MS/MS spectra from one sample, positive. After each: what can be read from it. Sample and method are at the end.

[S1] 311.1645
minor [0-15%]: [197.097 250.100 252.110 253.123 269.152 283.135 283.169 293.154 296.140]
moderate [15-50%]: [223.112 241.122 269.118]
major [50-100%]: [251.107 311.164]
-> Ion formula C20H23O3+; adduct and structure open. Confidence 1.00. tR 6.7 min.
Peak formulas, by exact mass: m/z 311.164 C20H23O3+ (precursor); m/z 293.154 C20H21O2+ loss of H2O; m/z 269.118 C17H17O3+ loss of C3H6; m/z 253.123 C17H17O2+ loss of C3H6O; m/z 251.107 C17H15O2+ loss of C3H8O; m/z 241.122 C16H17O2+ loss of C4H6O; m/z 223.112 C16H15O+ loss of C4H8O2; m/z 197.097 C14H13O+

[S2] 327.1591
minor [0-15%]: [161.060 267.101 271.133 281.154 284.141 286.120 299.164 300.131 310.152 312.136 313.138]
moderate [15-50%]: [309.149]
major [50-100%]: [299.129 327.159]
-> Ion formula C20H23O4+; adduct and structure open. Confidence 1.00. tR 6.8 min.
Peak formulas, by exact mass: m/z 327.159 C20H23O4+ (precursor); m/z 312.136 C19H20O4+•; m/z 309.149 C20H21O3+ loss of H2O; m/z 299.164 C19H23O3+ loss of CO; m/z 299.129 C18H19O4+ loss of C2H4; m/z 284.141 C18H20O3+•; m/z 281.154 C19H21O2+ loss of CH2O2; m/z 271.133 C17H19O3+ loss of C3H4O; m/z 161.060 C10H9O2+

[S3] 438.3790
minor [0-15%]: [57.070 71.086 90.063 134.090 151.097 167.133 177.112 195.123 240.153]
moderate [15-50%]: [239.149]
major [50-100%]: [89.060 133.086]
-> C23H52NO6+; most likely C23H48O6 as [M+NH4]+. No structure assigned. Likely class: Organooxygen compounds. Confidence 0.90. tR 6.8 min.
Candidates for C23H48O6 [M+NH4]+, with the chance of each: 0.13 2-[2-[2-[2-(2-tridecoxyethoxy)ethoxy]ethoxy]ethoxy]ethanol, CCCCCCCCCCCCCOCCOCCOCCOCCOCCO; 0.08 CCCCCCCCCCCC(C)OCCOCCOCCOCCOCCO (in silico); 0.03 CCCCCCCC(CCCCC)OCCOCCOCCOCCOCCO; 0.76 not listed
Peak formulas, by exact mass: m/z 239.149 C10H23O6+; m/z 195.123 C8H19O5+; m/z 151.097 C6H15O4+

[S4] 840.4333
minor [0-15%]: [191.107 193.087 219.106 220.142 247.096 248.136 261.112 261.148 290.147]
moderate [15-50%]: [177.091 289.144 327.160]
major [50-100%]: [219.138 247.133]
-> No confident match or formula. tR 6.8 min.

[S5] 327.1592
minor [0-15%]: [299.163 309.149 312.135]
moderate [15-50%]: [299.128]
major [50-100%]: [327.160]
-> C20H23O4+; most likely C20H22O4 as [M+H]+. No structure assigned. Confidence 0.91. tR 6.8 min.
Candidates for C20H22O4 [M+H]+, with the chance of each: 0.11 Uncinatone, CC1=C(C)C2=CC(=O)c3c(O)c4c(c(O)c3C2(C)CC1)OC(C)C4; 0.89 not listed
Peak formulas, by exact mass: m/z 327.160 C20H23O4+ (precursor); m/z 312.135 C19H20O4+•; m/z 309.149 C20H21O3+ loss of H2O; m/z 299.128 C18H19O4+ loss of C2H4

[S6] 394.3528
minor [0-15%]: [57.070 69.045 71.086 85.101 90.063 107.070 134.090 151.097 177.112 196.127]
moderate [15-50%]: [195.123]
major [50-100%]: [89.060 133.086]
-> C21H48NO5+; most likely C21H44O5 as [M+NH4]+. No structure assigned. Likely class: Organooxygen compounds. Confidence 0.98. tR 6.8 min.
Candidates for C21H44O5 [M+NH4]+, with the chance of each: 0.13 2-[2-[2-(2-tridecoxyethoxy)ethoxy]ethoxy]ethanol, CCCCCCCCCCCCCOCCOCCOCCOCCO; 0.06 2-[2-[2-(2-tridecan-7-yloxyethoxy)ethoxy]ethoxy]ethanol, CCCCCCC(CCCCCC)OCCOCCOCCOCCO; 0.04 CCCCCCCCCCCC(C)OCCOCCOCCOCCO (in silico); 0.77 not listed
Peak formulas, by exact mass: m/z 195.123 C8H19O5+; m/z 151.097 C6H15O4+; m/z 107.070 C4H11O3+

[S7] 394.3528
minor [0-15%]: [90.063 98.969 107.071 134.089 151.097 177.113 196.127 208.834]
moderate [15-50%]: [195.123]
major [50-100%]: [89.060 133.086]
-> C21H48NO5+; most likely C21H44O5 as [M+NH4]+. No structure assigned. Likely class: Organooxygen compounds. Confidence 0.98. tR 6.8 min.
Candidates for C21H44O5 [M+NH4]+, with the chance of each: 0.13 2-[2-[2-(2-tridecoxyethoxy)ethoxy]ethoxy]ethanol, CCCCCCCCCCCCCOCCOCCOCCOCCO; 0.06 2-[2-[2-(2-tridecan-7-yloxyethoxy)ethoxy]ethoxy]ethanol, CCCCCCC(CCCCCC)OCCOCCOCCOCCO; 0.04 CCCCCCCCCCCC(C)OCCOCCOCCOCCO (in silico); 0.77 not listed
Peak formulas, by exact mass: m/z 195.123 C8H19O5+; m/z 151.097 C6H15O4+; m/z 107.071 C4H11O3+

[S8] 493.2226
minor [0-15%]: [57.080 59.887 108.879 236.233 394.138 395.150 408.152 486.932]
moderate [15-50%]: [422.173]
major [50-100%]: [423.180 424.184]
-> Unknown. tR 6.8 min.

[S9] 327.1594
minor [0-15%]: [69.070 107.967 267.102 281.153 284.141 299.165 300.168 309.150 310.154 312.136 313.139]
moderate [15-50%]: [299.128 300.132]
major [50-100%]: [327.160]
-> C20H23O4+; most likely C20H22O4 as [M+H]+. No structure assigned. Confidence 0.95. tR 6.9 min.
Peak formulas, by exact mass: m/z 327.160 C20H23O4+ (precursor); m/z 312.136 C19H20O4+•; m/z 309.150 C20H21O3+ loss of H2O; m/z 299.165 C19H23O3+ loss of CO; m/z 299.128 C18H19O4+ loss of C2H4; m/z 284.141 C18H20O3+•; m/z 267.102 C17H15O3+ loss of C3H8O; m/z 69.070 C5H9+

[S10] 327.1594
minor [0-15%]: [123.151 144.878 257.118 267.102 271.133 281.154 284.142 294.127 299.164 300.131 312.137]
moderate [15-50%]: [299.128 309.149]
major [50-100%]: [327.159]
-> Ion formula C20H23O4+; adduct and structure open. Confidence 1.00. tR 6.9 min.
Peak formulas, by exact mass: m/z 327.159 C20H23O4+ (precursor); m/z 312.137 C19H20O4+•; m/z 309.149 C20H21O3+ loss of H2O; m/z 299.164 C19H23O3+ loss of CO; m/z 299.128 C18H19O4+ loss of C2H4; m/z 284.142 C18H20O3+•; m/z 281.154 C19H21O2+ loss of CH2O2; m/z 271.133 C17H19O3+ loss of C3H4O; m/z 267.102 C17H15O3+ loss of C3H8O; m/z 257.118 C16H17O3+ loss of C4H6O

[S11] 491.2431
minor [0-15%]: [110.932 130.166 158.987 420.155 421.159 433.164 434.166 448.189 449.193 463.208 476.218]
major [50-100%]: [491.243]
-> Unknown. tR 6.9 min.

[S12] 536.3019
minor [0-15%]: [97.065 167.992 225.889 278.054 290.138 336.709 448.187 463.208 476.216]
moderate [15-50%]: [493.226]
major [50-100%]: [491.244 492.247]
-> No annotation. tR 6.9 min.

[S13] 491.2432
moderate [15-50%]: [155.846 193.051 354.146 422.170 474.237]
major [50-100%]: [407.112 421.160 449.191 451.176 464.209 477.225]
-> No annotation. tR 6.9 min.

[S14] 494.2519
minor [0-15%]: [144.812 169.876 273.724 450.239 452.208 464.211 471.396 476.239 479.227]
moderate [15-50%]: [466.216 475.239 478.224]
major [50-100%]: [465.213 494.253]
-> Unknown. tR 6.9 min.

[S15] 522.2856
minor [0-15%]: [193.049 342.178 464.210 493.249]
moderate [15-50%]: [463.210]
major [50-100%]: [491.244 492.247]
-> Unassigned. tR 7.0 min.

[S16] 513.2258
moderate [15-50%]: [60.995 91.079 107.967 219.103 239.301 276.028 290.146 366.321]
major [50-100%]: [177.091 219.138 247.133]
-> Unknown. tR 7.0 min.

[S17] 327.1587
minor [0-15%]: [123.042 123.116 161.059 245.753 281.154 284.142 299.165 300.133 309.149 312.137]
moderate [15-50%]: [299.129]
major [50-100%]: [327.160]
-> C20H23O4+; most likely C20H22O4 as [M+H]+. No structure assigned. Confidence 0.91. tR 7.0 min.
Candidates for C20H22O4 [M+H]+, with the chance of each: 0.11 Uncinatone, CC1=C(C)C2=CC(=O)c3c(O)c4c(c(O)c3C2(C)CC1)OC(C)C4; 0.89 not listed
Peak formulas, by exact mass: m/z 327.160 C20H23O4+ (precursor); m/z 312.137 C19H20O4+•; m/z 309.149 C20H21O3+ loss of H2O; m/z 299.165 C19H23O3+ loss of CO; m/z 299.129 C18H19O4+ loss of C2H4; m/z 284.142 C18H20O3+•; m/z 281.154 C19H21O2+ loss of CH2O2

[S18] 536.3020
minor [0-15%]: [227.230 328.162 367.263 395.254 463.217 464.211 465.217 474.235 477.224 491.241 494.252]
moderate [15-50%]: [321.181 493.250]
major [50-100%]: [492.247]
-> Unassigned. tR 7.0 min.

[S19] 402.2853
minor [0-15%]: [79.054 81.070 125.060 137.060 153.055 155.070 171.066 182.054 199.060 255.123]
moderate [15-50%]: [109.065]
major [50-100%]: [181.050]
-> C21H40NO6+; most likely C21H36O6 as [M+NH4]+. No structure assigned. Confidence 0.97. tR 7.0 min.
Candidates for C21H36O6 [M+NH4]+, with the chance of each: 0.22 tributyl cyclohexane-1,2,4-tricarboxylate, CCCCOC(=O)C1CCC(C(=O)OCCCC)C(C(=O)OCCCC)C1; 0.13 tributyl cyclohexane-1,2,3-tricarboxylate, CCCCOC(=O)C1CCCC(C(=O)OCCCC)C1C(=O)OCCCC; 0.11 tributyl cyclohexane-1,3,5-tricarboxylate, CCCCOC(=O)C1CC(C(=O)OCCCC)CC(C(=O)OCCCC)C1; 0.09 tris(2-methylpropyl) cyclohexane-1,2,3-tricarboxylate, CC(C)COC(=O)C1CCCC(C(=O)OCC(C)C)C1C(=O)OCC(C)C; 0.07 tris(2-methylpropyl) cyclohexane-1,3,5-tricarboxylate, CC(C)COC(=O)C1CC(C(=O)OCC(C)C)CC(C(=O)OCC(C)C)C1; 0.38 not listed
Peak formulas, by exact mass: m/z 199.060 C9H11O5+; m/z 181.050 C9H9O4+; m/z 153.055 C8H9O3+; m/z 137.060 C8H9O2+; m/z 109.065 C7H9O+

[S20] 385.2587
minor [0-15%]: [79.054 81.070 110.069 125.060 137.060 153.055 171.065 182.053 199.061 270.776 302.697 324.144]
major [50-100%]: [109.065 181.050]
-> C21H37O6+; most likely C21H36O6 as [M+H]+. No structure assigned. Confidence 0.97. tR 7.0 min.
Candidates for C21H36O6 [M+H]+, with the chance of each: 0.22 tributyl cyclohexane-1,2,3-tricarboxylate, CCCCOC(=O)C1CCCC(C(=O)OCCCC)C1C(=O)OCCCC; 0.15 tributyl cyclohexane-1,2,4-tricarboxylate, CCCCOC(=O)C1CCC(C(=O)OCCCC)C(C(=O)OCCCC)C1; 0.09 tris(2-methylpropyl) cyclohexane-1,2,3-tricarboxylate, CC(C)COC(=O)C1CCCC(C(=O)OCC(C)C)C1C(=O)OCC(C)C; 0.06 tributyl cyclohexane-1,3,5-tricarboxylate, CCCCOC(=O)C1CC(C(=O)OCCCC)CC(C(=O)OCCCC)C1; 0.06 tris(2-methylpropyl) cyclohexane-1,2,4-tricarboxylate, CC(C)COC(=O)C1CCC(C(=O)OCC(C)C)C(C(=O)OCC(C)C)C1; 0.42 not listed
Peak formulas, by exact mass: m/z 181.050 C9H9O4+; m/z 171.065 C8H11O4+; m/z 153.055 C8H9O3+; m/z 137.060 C8H9O2+; m/z 109.065 C7H9O+

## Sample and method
Organism or sample type: Homo sapiens
Instrument: Q Exactive
Material: tooth crown (enamel and dentin)
Treatment: peroxymonosulfate bleaching
Method: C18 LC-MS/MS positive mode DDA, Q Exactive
Project: phase 3 300 human teeth samples
MassIVE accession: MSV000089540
